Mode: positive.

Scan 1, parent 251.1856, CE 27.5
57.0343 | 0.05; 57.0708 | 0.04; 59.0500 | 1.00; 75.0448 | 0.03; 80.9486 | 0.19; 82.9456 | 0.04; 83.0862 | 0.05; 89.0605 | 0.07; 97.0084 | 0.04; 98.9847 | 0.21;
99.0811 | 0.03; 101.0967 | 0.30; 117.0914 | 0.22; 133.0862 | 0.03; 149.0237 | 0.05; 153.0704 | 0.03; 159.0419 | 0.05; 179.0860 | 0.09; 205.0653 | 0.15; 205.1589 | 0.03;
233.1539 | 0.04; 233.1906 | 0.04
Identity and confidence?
Ion C12H27O5+, likely [M+H]+ of C12H26O5; structure open. (p = 0.96). It comes off at 84 s.
Structure candidates for C12H26O5 [M+H]+, most likely first: 0.31 Tetrapropylene glycol, CC(O)COC(C)COC(C)COC(C)CO; 0.06 1-[2-[2-(2-hydroxypropoxy)propoxy]propoxy]propan-2-ol, CC(O)COCC(C)OCC(C)OCC(C)O; 0.05 3-[3-[3-(3-hydroxypropoxy)propoxy]propoxy]propan-1-ol, OCCCOCCCOCCCOCCCO; 0.03 CC(O)COC(C)COCC(C)OCC(C)O; 0.55 none of these
Peaks: m/z 57.0343 C3H5O+ (loss of C9H22O4); m/z 57.0708 C4H9+ (loss of C8H18O5); m/z 59.0500 C3H7O+ (loss of C9H20O4); m/z 83.0862 C6H11+ (loss of C6H16O5); m/z 89.0605 C4H9O2+ (loss of C8H18O3); m/z 101.0967 C6H13O+ (loss of C6H14O4); m/z 117.0914 C6H13O2+ (loss of C6H14O3)

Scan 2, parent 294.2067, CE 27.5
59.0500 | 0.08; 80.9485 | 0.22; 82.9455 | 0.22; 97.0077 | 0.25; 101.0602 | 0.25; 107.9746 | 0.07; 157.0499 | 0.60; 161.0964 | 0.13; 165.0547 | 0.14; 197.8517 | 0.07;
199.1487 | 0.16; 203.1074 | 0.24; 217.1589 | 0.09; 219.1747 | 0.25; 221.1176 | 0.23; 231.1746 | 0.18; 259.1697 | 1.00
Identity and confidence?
Ion C17H28NO3+, likely [M+NH4]+ of C17H24O3; structure open. (p = 0.90). It comes off at 78 s.
Structure candidates for C17H24O3 [M+NH4]+, most likely first: 0.15 5-(4-tert-butylphenyl)-3,3-dimethyl-5-oxopentanoic acid, CC(C)(CC(=O)O)CC(=O)c1ccc(C(C)(C)C)cc1; 0.09 3,5-Di-tert-butyl-4-hydroxycinnamic acid, (E)-, CC(C)(C)c1cc(C=CC(=O)O)cc(C(C)(C)C)c1O; 0.76 none of these
Peaks: m/z 59.0500 C3H7O+; m/z 101.0602 C5H9O2+ (loss of C12H19NO); m/z 161.0964 C11H13O+ (loss of C6H15NO2); m/z 165.0547 C9H9O3+ (loss of C8H19N); m/z 199.1487 C15H19+ (loss of C2H9NO3); m/z 217.1589 C15H21O+ (loss of C2H7NO2); m/z 219.1747 C15H23O+ (loss of C2H5NO2); m/z 221.1176 C13H17O3+ (loss of C4H11N); m/z 231.1746 C16H23O+ (loss of CH5NO2); m/z 259.1697 C17H23O2+ (loss of H2O + NH3)

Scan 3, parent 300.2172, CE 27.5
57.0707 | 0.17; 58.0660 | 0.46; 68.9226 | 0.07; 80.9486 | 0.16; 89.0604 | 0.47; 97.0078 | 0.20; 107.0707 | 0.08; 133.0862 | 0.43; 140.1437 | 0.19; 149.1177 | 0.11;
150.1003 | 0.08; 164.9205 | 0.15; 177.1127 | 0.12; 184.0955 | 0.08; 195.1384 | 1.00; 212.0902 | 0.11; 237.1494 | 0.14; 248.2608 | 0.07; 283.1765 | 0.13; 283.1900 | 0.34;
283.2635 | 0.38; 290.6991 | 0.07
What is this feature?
Composition C16H30NO4+; not identified further. (p = 0.96). It comes off at 82 s.
Peaks: m/z 57.0707 C4H9+; m/z 107.0707 C4H11O3+ (loss of C12H19NO); m/z 149.1177 C7H17O3+ (loss of C9H13NO); m/z 195.1384 C12H19O2+ (loss of C4H11NO2); m/z 237.1494 C14H21O3+ (loss of C2H9NO)

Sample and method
Organism: Homo sapiens
Instrument: Thermo Q Exactive Orbitrap
Sample: method: hexane phase; reversed phase C18; positive mode; extract: hexane phase; material: Adipocyte spheroids; treatment: adipogenic differentiation cocktail; strain: TERT-hWA; time: day 6
Title: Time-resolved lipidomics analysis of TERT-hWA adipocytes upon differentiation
